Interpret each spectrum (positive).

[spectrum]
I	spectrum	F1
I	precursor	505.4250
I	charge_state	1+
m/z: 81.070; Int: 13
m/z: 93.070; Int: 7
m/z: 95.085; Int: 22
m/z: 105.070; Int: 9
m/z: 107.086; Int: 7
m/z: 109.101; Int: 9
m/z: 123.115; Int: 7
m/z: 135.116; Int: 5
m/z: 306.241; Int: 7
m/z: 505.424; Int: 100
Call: Composition C32H57O4+; not identified further. Retention time: 12.0 min.
Fragment ions: 81.070 C6H9+; 93.070 C7H9+; 95.085 C7H11+; 105.070 C8H9+; 107.086 C8H11+; 109.101 C8H13+; 135.116 C10H15+; 505.424 C32H57O4+ precursor

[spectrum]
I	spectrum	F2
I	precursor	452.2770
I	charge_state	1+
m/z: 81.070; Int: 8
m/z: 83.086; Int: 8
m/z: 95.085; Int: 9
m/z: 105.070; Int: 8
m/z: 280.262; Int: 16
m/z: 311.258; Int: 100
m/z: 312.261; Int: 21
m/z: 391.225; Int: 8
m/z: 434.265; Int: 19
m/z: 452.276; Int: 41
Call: Lipid: LPE 16:1 (C21H42NO7P, [M+H]+). Retention time: 12.1 min.
Fragment ions: 81.070 C6H9+; 83.086 C6H11+; 95.085 C7H11+; 105.070 C8H9+; 280.262 C18H34NO+; 311.258 C19H35O3+; 391.225 C19H36O6P+ (C2H7NO lost); 434.265 C21H41NO6P+ (H2O lost); 452.276 C21H43NO7P+ precursor

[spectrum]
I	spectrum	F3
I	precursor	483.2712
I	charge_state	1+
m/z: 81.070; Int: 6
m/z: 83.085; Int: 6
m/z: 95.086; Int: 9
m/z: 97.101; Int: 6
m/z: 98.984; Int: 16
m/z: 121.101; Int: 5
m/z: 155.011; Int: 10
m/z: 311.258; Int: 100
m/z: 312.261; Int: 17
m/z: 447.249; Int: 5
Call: Ion C22H44O9P+, likely [M+H]+ of C22H43O9P; structure open. Likely class: Glycerophospholipids. Retention time: 11.8 min.
Fragment ions: 81.070 C6H9+; 83.085 C6H11+; 95.086 C7H11+; 97.101 C7H13+; 98.984 H4O4P+; 121.101 C9H13+; 155.011 C3H8O5P+; 311.258 C19H35O3+; 447.249 C22H40O7P+ (2 H2O lost)

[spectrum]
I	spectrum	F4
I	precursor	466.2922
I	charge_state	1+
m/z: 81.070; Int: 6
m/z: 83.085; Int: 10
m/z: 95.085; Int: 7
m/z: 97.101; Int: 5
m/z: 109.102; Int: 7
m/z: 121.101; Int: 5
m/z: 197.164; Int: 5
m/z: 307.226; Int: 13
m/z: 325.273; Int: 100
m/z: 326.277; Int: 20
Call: Fragments are those of a lysophosphatidylethanolamine. Mass fits LPE 17:1, C22H44NO7P, as [M+H]+. Retention time: 12.1 min.
Fragment ions: 81.070 C6H9+; 83.085 C6H11+; 95.085 C7H11+; 97.101 C7H13+; 109.102 C8H13+; 121.101 C9H13+; 307.226 C19H31O3+; 325.273 C20H37O3+

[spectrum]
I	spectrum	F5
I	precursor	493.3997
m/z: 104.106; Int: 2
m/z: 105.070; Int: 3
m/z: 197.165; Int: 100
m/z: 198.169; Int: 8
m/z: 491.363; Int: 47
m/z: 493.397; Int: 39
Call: No confident match or formula. Retention time: 12.3 min.

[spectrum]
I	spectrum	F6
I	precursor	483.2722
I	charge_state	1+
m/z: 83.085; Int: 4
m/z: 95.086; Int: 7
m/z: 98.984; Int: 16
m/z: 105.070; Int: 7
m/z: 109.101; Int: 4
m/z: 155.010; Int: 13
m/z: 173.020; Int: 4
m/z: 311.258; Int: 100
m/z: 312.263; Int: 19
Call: Ion C22H44O9P+, likely [M+H]+ of C22H43O9P; structure open. Likely class: Glycerophospholipids. Retention time: 12.0 min.
Fragment ions: 83.085 C6H11+; 95.086 C7H11+; 98.984 H4O4P+; 105.070 C8H9+; 155.010 C3H8O5P+; 173.020 C3H10O6P+; 311.258 C19H35O3+

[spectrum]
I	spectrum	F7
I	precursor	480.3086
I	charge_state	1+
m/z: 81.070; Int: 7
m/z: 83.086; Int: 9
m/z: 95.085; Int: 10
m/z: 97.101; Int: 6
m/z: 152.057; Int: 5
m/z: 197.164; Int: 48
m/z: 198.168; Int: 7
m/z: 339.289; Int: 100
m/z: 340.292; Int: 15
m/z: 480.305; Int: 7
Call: Level 3: LPE 18:1 | C23H46NO7P | [M+H]+. Retention time: 12.7 min.
Fragment ions: 81.070 C6H9+; 83.086 C6H11+; 95.085 C7H11+; 97.101 C7H13+; 339.289 C21H39O3+; 480.305 C23H47NO7P+ precursor

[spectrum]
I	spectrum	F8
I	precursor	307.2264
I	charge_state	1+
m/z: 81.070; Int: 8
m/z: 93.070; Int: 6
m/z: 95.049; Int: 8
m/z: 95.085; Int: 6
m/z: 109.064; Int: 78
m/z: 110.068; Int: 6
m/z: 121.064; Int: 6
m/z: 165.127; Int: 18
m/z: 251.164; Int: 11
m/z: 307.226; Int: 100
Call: Ion C19H31O3+, likely [M+H]+ of C19H30O3; structure open. Retention time: 12.6 min.
Fragment ions: 81.070 C6H9+; 93.070 C7H9+; 95.049 C6H7O+; 95.085 C7H11+; 109.064 C7H9O+; 121.064 C8H9O+; 165.127 C11H17O+; 251.164 C15H23O3+ (C4H8 lost); 307.226 C19H31O3+ precursor
Chance of each structure for C19H30O3 [M+H]+: 20% 9-(3-methyl-5-pentylfuran-2-yl)non-8-enoic acid, CCCCCc1cc(C)c(C=CCCCCCCC(=O)O)o1; 80% none of these

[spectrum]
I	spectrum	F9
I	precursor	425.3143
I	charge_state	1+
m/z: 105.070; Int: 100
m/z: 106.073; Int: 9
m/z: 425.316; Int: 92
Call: Composition C27H41N2O2+; not identified further. Retention time: 11.8 min.
Fragment ions: 105.070 C8H9+; 425.316 C27H41N2O2+ precursor

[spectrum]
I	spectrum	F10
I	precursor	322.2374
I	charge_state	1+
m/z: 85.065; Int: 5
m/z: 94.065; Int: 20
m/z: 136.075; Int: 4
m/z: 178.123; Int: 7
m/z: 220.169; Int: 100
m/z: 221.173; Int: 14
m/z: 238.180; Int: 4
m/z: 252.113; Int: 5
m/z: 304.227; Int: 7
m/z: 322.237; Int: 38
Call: Composition C19H32NO3+; not identified further. Retention time: 12.7 min.
Fragment ions: 85.065 C5H9O+; 94.065 C6H8N+; 136.075 C8H10NO+; 178.123 C11H16NO+; 220.169 C14H22NO+; 304.227 C19H30NO2+ (H2O lost); 322.237 C19H32NO3+ precursor

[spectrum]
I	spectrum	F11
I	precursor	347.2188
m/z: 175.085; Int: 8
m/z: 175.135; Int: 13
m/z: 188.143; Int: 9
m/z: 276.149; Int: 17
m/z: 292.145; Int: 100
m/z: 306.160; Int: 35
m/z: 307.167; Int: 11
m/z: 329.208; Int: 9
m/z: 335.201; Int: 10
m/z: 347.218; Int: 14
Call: Unassigned. Retention time: 12.5 min.

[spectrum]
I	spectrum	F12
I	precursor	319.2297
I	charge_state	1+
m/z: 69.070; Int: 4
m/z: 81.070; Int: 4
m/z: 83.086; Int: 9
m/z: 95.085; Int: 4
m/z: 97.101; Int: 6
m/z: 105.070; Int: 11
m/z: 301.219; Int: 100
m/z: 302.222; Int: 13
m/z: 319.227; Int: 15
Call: Ion C17H35O3S+, likely [M+H]+ of C17H34O3S; structure open. Likely class: Fatty Acyls. Retention time: 11.6 min.
Fragment ions: 69.070 C5H9+; 81.070 C6H9+; 83.086 C6H11+; 95.085 C7H11+; 97.101 C7H13+; 105.070 C8H9+; 301.219 C17H33O2S+ (H2O lost); 319.227 C17H35O3S+ precursor

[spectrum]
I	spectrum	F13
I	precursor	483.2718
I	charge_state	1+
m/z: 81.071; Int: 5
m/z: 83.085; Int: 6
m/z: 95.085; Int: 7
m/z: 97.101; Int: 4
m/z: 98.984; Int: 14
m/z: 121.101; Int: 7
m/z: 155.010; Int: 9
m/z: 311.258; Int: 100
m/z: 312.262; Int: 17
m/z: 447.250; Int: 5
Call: Ion C22H44O9P+, likely [M+H]+ of C22H43O9P; structure open. Likely class: Glycerophospholipids. Retention time: 12.0 min.
Fragment ions: 83.085 C6H11+; 95.085 C7H11+; 97.101 C7H13+; 98.984 H4O4P+; 121.101 C9H13+; 155.010 C3H8O5P+; 311.258 C19H35O3+; 447.250 C22H40O7P+ (2 H2O lost)

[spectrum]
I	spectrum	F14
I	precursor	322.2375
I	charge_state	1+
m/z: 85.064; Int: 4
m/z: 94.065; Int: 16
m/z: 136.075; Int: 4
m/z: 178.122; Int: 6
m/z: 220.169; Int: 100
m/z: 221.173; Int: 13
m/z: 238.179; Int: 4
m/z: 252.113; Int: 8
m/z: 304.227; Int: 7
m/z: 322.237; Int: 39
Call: Composition C19H32NO3+; not identified further. Retention time: 12.7 min.
Fragment ions: 94.065 C6H8N+; 178.122 C11H16NO+; 220.169 C14H22NO+; 304.227 C19H30NO2+ (H2O lost); 322.237 C19H32NO3+ precursor

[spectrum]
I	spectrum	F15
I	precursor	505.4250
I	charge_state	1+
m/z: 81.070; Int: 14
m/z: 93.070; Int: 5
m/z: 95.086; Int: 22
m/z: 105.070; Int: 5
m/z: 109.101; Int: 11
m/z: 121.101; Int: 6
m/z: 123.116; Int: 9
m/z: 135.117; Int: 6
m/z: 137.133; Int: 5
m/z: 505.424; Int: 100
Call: Composition C32H57O4+; not identified further. Retention time: 11.8 min.
Fragment ions: 81.070 C6H9+; 93.070 C7H9+; 95.086 C7H11+; 105.070 C8H9+; 109.101 C8H13+; 121.101 C9H13+; 123.116 C9H15+; 135.117 C10H15+; 137.133 C10H17+; 505.424 C32H57O4+ precursor

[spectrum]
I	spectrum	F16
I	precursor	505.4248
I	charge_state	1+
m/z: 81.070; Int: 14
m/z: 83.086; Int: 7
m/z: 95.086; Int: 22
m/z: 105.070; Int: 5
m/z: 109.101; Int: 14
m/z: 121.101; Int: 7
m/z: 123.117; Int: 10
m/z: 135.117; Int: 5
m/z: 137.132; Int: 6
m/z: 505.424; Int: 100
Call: Composition C32H57O4+; not identified further. Retention time: 11.6 min.
Fragment ions: 81.070 C6H9+; 83.086 C6H11+; 95.086 C7H11+; 105.070 C8H9+; 109.101 C8H13+; 121.101 C9H13+; 123.117 C9H15+; 135.117 C10H15+; 137.132 C10H17+; 505.424 C32H57O4+ precursor

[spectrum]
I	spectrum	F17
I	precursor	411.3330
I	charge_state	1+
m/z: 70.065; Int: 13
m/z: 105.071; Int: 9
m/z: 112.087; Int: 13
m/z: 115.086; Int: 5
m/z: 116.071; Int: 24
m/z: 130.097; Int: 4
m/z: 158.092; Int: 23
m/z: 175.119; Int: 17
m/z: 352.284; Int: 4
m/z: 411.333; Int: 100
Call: [M+H]+ of C22H42N4O3. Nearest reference: FA 16:1 amide of arginine; the fit is partial. Double-bond position and branching are not determined. Compound class: N-acyl amide. Retention time: 11.7 min.
Fragment ions: 70.065 C4H8N+; 112.087 C5H10N3+; 115.086 C5H11N2O+; 116.071 C5H10NO2+; 130.097 C5H12N3O+; 158.092 C6H12N3O2+; 175.119 C6H15N4O2+; 352.284 C21H38NO3+ (CH5N3 lost); 411.333 C22H43N4O3+ precursor

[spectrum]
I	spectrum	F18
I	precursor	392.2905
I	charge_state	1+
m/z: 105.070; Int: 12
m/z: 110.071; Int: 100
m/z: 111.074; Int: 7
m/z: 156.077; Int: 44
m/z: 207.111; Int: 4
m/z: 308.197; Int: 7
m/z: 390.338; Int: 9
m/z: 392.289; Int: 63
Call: Ion C22H38N3O3+, likely [M+H]+ of C22H37N3O3; structure open. Likely class: Carboxylic acids and derivatives. Retention time: 11.7 min.
Fragment ions: 105.070 C8H9+; 110.071 C5H8N3+; 156.077 C6H10N3O2+; 308.197 C16H26N3O3+ (C6H12 lost); 392.289 C22H38N3O3+ precursor

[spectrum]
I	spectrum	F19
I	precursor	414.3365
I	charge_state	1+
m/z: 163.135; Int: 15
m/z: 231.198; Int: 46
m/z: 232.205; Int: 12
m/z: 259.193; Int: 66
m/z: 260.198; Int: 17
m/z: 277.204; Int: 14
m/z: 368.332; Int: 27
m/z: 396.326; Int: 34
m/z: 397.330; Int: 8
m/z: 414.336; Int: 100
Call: Best formula C27H43NO2 as [M+H]+; not identified further. Retention time: 12.8 min.
Fragment ions: 163.135 C11H17N+•; 231.198 C16H25N+•; 232.205 C16H26N+; 259.193 C17H25NO+•; 277.204 C17H27NO2+•; 368.332 C26H42N+ (CH2O2 lost); 396.326 C27H42NO+ (H2O lost); 414.336 C27H44NO2+ precursor

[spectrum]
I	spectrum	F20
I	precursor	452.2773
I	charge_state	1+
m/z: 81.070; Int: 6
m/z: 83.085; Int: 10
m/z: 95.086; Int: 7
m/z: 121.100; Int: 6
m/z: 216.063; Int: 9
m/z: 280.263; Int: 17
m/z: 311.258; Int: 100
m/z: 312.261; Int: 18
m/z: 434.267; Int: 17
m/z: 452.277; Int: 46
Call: lysophosphatidylethanolamine; LPE 16:1; C21H42NO7P; [M+H]+. Retention time: 12.0 min.
Fragment ions: 81.070 C6H9+; 83.085 C6H11+; 95.086 C7H11+; 121.100 C9H13+; 216.063 C5H15NO6P+; 280.263 C18H34NO+; 311.258 C19H35O3+; 434.267 C21H41NO6P+ (H2O lost); 452.277 C21H43NO7P+ precursor

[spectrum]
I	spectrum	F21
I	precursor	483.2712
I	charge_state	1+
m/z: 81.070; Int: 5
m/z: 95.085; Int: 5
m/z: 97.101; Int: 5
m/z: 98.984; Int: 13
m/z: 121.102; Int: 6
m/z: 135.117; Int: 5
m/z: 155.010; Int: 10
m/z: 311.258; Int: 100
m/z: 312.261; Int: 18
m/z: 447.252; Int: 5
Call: Ion C22H44O9P+, likely [M+H]+ of C22H43O9P; structure open. Likely class: Glycerophospholipids. Retention time: 11.7 min.
Fragment ions: 81.070 C6H9+; 95.085 C7H11+; 97.101 C7H13+; 98.984 H4O4P+; 121.102 C9H13+; 135.117 C10H15+; 155.010 C3H8O5P+; 311.258 C19H35O3+; 447.252 C22H40O7P+ (2 H2O lost)

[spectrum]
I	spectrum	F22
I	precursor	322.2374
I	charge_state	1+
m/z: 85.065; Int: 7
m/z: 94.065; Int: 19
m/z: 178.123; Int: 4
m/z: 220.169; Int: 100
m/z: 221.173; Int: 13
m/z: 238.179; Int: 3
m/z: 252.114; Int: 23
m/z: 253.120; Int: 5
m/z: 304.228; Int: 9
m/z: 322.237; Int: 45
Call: Composition C19H32NO3+; not identified further. Retention time: 12.6 min.
Fragment ions: 85.065 C5H9O+; 94.065 C6H8N+; 178.123 C11H16NO+; 220.169 C14H22NO+; 304.228 C19H30NO2+ (H2O lost); 322.237 C19H32NO3+ precursor

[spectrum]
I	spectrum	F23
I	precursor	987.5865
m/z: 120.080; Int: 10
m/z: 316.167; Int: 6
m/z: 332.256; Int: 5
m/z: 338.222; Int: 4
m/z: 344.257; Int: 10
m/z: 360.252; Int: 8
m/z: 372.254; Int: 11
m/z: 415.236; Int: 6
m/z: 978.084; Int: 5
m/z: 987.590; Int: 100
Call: No annotation. Retention time: 12.7 min.

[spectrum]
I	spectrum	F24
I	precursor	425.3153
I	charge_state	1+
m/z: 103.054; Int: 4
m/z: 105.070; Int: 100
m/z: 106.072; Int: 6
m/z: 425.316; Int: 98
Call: Composition C27H41N2O2+; not identified further. Retention time: 11.8 min.
Fragment ions: 105.070 C8H9+; 425.316 C27H41N2O2+ precursor

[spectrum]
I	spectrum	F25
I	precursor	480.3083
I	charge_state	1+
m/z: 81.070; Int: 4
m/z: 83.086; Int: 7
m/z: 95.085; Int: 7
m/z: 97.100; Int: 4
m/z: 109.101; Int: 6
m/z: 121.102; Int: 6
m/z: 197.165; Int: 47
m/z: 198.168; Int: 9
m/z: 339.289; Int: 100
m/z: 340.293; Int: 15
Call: Fragments are those of a lysophosphatidylethanolamine. Mass fits LPE 18:1, C23H46NO7P, as [M+H]+. Double-bond position and branching are not determined. Retention time: 12.7 min.
Fragment ions: 81.070 C6H9+; 83.086 C6H11+; 95.085 C7H11+; 109.101 C8H13+; 121.102 C9H13+; 339.289 C21H39O3+

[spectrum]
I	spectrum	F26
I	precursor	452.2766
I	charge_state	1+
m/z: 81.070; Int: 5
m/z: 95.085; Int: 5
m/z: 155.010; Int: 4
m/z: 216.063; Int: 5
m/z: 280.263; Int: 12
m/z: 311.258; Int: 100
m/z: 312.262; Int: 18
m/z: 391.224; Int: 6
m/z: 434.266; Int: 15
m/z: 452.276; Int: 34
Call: lysophosphatidylethanolamine; LPE 16:1; C21H42NO7P; [M+H]+. Retention time: 11.8 min.
Fragment ions: 81.070 C6H9+; 95.085 C7H11+; 155.010 C3H8O5P+; 216.063 C5H15NO6P+; 280.263 C18H34NO+; 311.258 C19H35O3+; 391.224 C19H36O6P+ (C2H7NO lost); 434.266 C21H41NO6P+ (H2O lost); 452.276 C21H43NO7P+ precursor

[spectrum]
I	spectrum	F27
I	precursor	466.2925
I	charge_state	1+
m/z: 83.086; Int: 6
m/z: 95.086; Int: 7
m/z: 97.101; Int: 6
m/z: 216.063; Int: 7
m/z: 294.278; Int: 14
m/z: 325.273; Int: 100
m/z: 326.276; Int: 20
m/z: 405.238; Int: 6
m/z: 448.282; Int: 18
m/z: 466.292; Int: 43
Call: Fragments are those of a lysophosphatidylethanolamine. Mass fits LPE 17:1, C22H44NO7P, as [M+H]+. Retention time: 12.4 min.
Fragment ions: 83.086 C6H11+; 95.086 C7H11+; 97.101 C7H13+; 216.063 C5H15NO6P+; 294.278 C19H36NO+; 325.273 C20H37O3+; 405.238 C20H38O6P+ (C2H7NO lost); 448.282 C22H43NO6P+ (H2O lost); 466.292 C22H45NO7P+ precursor

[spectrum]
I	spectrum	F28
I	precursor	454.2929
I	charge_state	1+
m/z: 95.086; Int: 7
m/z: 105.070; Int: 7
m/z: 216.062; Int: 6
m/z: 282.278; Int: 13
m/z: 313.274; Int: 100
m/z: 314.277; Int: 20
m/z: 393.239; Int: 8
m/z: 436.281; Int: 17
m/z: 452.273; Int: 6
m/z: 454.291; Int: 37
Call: lysophosphatidylethanolamine; LPE 16:0; C21H44NO7P; [M+H]+. Retention time: 12.6 min.
Fragment ions: 95.086 C7H11+; 105.070 C8H9+; 216.062 C5H15NO6P+; 282.278 C18H36NO+; 313.274 C19H37O3+; 393.239 C19H38O6P+ (C2H7NO lost); 436.281 C21H43NO6P+ (H2O lost); 454.291 C21H45NO7P+ precursor

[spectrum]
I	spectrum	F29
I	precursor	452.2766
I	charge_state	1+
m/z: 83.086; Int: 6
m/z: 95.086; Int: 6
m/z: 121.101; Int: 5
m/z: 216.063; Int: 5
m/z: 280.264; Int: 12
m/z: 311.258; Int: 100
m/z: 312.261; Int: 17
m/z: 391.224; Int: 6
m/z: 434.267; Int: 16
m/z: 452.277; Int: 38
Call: lysophosphatidylethanolamine; LPE 16:1; C21H42NO7P; [M+H]+. Retention time: 11.8 min.
Fragment ions: 83.086 C6H11+; 95.086 C7H11+; 121.101 C9H13+; 216.063 C5H15NO6P+; 280.264 C18H34NO+; 311.258 C19H35O3+; 391.224 C19H36O6P+ (C2H7NO lost); 434.267 C21H41NO6P+ (H2O lost); 452.277 C21H43NO7P+ precursor

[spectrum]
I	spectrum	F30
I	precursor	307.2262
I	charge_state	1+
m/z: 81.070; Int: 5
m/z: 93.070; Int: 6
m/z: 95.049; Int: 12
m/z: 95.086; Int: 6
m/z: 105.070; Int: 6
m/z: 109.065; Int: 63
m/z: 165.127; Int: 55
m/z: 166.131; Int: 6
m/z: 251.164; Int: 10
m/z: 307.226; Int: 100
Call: Ion C19H31O3+, likely [M+H]+ of C19H30O3; structure open. Retention time: 12.5 min.
Fragment ions: 81.070 C6H9+; 93.070 C7H9+; 95.049 C6H7O+; 95.086 C7H11+; 105.070 C8H9+; 109.065 C7H9O+; 165.127 C11H17O+; 251.164 C15H23O3+ (C4H8 lost); 307.226 C19H31O3+ precursor
Chance of each structure for C19H30O3 [M+H]+: 20% 9-(3-methyl-5-pentylfuran-2-yl)non-8-enoic acid, CCCCCc1cc(C)c(C=CCCCCCCC(=O)O)o1; 80% none of these

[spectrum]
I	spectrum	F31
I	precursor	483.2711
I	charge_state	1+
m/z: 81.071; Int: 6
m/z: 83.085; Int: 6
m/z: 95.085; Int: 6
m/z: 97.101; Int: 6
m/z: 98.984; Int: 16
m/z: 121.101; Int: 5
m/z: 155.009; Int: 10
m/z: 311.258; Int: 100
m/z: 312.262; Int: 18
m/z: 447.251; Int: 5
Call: Ion C22H44O9P+, likely [M+H]+ of C22H43O9P; structure open. Likely class: Glycerophospholipids. Retention time: 11.8 min.
Fragment ions: 83.085 C6H11+; 95.085 C7H11+; 97.101 C7H13+; 98.984 H4O4P+; 121.101 C9H13+; 311.258 C19H35O3+; 447.251 C22H40O7P+ (2 H2O lost)

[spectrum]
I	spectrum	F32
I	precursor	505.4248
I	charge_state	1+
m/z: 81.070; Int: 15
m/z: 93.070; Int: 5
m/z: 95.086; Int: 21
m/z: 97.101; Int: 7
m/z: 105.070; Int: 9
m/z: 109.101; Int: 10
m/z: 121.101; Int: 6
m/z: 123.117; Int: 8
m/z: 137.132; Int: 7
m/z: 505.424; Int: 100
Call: Composition C32H57O4+; not identified further. Retention time: 11.6 min.
Fragment ions: 81.070 C6H9+; 93.070 C7H9+; 95.086 C7H11+; 97.101 C7H13+; 105.070 C8H9+; 109.101 C8H13+; 121.101 C9H13+; 123.117 C9H15+; 137.132 C10H17+; 505.424 C32H57O4+ precursor

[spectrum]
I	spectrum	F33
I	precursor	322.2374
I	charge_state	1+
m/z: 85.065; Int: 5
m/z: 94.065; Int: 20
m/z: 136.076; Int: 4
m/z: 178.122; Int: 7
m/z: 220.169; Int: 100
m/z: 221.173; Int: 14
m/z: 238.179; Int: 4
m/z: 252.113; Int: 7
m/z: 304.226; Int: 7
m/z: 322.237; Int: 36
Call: Composition C19H32NO3+; not identified further. Retention time: 12.7 min.
Fragment ions: 85.065 C5H9O+; 94.065 C6H8N+; 178.122 C11H16NO+; 220.169 C14H22NO+; 238.179 C14H24NO2+ (C5H8O lost); 304.226 C19H30NO2+ (H2O lost); 322.237 C19H32NO3+ precursor

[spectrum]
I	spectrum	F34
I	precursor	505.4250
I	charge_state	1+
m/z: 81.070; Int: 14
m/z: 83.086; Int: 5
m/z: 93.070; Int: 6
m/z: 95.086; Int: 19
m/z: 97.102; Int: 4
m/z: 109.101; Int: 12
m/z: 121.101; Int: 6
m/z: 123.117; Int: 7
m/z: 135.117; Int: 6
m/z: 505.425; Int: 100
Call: Level 3: related to the [M+H]+ ion of Protopanaxatriol, CC(C)=CCCC(C)(O)C1CCC2(C)C1C(O)CC1C3(C)CCC(O)C(C)(C)C3C(O)CC12C, with +C2H4 (+28.0313 Da). Formula C32H56O4, [M+H]+. Treat the relationship as a lead only. Retention time: 11.8 min.
Fragment ions: 81.070 C6H9+; 83.086 C6H11+; 93.070 C7H9+; 95.086 C7H11+; 97.102 C7H13+; 109.101 C8H13+; 121.101 C9H13+; 123.117 C9H15+; 135.117 C10H15+; 505.425 C32H57O4+ precursor

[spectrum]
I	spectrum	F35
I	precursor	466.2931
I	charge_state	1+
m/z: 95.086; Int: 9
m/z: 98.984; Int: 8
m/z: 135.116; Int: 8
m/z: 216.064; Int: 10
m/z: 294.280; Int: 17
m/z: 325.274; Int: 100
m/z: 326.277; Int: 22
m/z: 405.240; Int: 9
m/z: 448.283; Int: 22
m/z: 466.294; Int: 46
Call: Fragments are those of a lysophosphatidylethanolamine. Mass fits LPE 17:1, C22H44NO7P, as [M+H]+. Retention time: 12.6 min.
Fragment ions: 95.086 C7H11+; 98.984 H4O4P+; 216.064 C5H15NO6P+; 294.280 C19H36NO+; 325.274 C20H37O3+; 405.240 C20H38O6P+ (C2H7NO lost); 448.283 C22H43NO6P+ (H2O lost); 466.294 C22H45NO7P+ precursor

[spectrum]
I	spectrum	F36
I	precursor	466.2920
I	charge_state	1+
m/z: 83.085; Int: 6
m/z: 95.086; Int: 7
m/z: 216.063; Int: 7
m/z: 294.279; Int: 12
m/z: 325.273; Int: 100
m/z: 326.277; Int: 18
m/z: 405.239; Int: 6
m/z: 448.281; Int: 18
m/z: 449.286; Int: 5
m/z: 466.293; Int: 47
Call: lysophosphatidylethanolamine; LPE 17:1; C22H44NO7P; [M+H]+. Retention time: 12.4 min.
Fragment ions: 83.085 C6H11+; 95.086 C7H11+; 216.063 C5H15NO6P+; 294.279 C19H36NO+; 325.273 C20H37O3+; 405.239 C20H38O6P+ (C2H7NO lost); 448.281 C22H43NO6P+ (H2O lost); 466.293 C22H45NO7P+ precursor

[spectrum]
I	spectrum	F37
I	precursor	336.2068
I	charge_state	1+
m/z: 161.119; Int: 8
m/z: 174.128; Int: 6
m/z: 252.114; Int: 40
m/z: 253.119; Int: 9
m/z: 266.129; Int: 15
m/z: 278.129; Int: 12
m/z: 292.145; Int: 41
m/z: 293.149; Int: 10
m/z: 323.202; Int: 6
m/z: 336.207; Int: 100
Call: Formula C21H25N3O ([M+H]+), rings plus double bonds: 11. No structure assigned. Retention time: 12.2 min.
Fragment ions: 161.119 C11H15N+•; 174.128 C12H16N+; 252.114 C15H14N3O+ (C6H12 lost); 266.129 C16H16N3O+ (C5H10 lost); 278.129 C17H16N3O+ (C4H10 lost); 292.145 C18H18N3O+ (C3H8 lost); 336.207 C21H26N3O+ precursor

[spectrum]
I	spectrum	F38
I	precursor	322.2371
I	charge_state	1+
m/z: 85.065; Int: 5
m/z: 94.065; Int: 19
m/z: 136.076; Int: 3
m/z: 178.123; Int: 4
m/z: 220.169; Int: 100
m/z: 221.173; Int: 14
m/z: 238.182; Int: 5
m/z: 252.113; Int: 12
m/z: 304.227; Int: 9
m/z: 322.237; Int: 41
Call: Composition C19H32NO3+; not identified further. Retention time: 12.6 min.
Fragment ions: 85.065 C5H9O+; 94.065 C6H8N+; 178.123 C11H16NO+; 220.169 C14H22NO+; 304.227 C19H30NO2+ (H2O lost); 322.237 C19H32NO3+ precursor

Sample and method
Organism or sample type: Pseudoalteromonas
Acquired on: impact II
Study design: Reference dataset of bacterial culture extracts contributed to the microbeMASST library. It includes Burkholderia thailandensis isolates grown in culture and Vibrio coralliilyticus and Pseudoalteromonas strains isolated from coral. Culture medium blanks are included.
Extract: dried (lyophilized) material
Material: bacterial culture from coral isolate
Keywords: microbeMAAST, Burkholderia, Virbrio
